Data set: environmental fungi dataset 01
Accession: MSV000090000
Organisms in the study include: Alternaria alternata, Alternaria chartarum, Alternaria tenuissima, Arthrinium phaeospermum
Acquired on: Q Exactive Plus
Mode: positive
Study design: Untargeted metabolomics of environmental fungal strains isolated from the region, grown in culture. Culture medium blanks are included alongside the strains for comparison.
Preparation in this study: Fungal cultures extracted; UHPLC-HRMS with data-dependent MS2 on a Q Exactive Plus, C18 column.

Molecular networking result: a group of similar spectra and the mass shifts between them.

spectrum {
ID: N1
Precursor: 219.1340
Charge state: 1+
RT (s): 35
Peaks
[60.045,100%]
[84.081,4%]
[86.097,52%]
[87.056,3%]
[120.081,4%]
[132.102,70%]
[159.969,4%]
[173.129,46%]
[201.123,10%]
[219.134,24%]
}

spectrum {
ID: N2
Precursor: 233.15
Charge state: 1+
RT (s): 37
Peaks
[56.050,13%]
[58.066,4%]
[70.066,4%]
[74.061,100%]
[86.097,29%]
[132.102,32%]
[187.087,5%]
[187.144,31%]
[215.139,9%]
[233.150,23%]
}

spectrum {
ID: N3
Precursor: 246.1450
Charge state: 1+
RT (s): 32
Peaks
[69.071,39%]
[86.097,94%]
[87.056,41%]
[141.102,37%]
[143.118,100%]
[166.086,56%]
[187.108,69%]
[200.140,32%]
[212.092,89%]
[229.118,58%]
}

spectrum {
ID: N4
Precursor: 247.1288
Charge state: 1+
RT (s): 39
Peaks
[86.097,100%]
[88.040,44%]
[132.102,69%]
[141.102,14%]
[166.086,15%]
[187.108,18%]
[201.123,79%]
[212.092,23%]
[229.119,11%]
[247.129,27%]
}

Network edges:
N2 = N1 +CH2 (14.016)
N4 = N1 +CO (27.995)
N4 = N3 +O -HN (0.984)

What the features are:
N1: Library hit: Serylleucine; C9H18N2O4; [M+H]+; CC(C)CC(NC(=O)C(N)CO)C(=O)O. No standard was run, so an isomer is possible.
N2: Fragment formulas: 215.139 C10H19N2O3+, 187.144 C9H19N2O2+, 132.102 C6H14NO2+, 86.097 C5H12N+, 74.061 C3H8NO+, 56.050 C3H6N+. Neutral formula C10H20N2O4 ([M+H]+); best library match Threonylleucine, SMILES CC(C)CC(NC(=O)C(N)C(C)O)C(=O)O. Isomers are not excluded. Class: Organic acids and derivatives > Carboxylic acids and derivatives.
N4: aspartylleucine, C10H18N2O5, [M+H]+, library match (level 2). SMILES CC(C)CC(NC(=O)C(N)CC(=O)O)C(=O)O Stereochemistry is not determined.
N3: Tentative: Asparaginyl-Isoleucine (C10H19N3O4, [M+H]+), C(N)(CC(N)=O)C(=O)NC(C(=O)O)C(C)CC, or a close isomer. Belongs to Organic acids and derivatives / Carboxylic acids and derivatives.
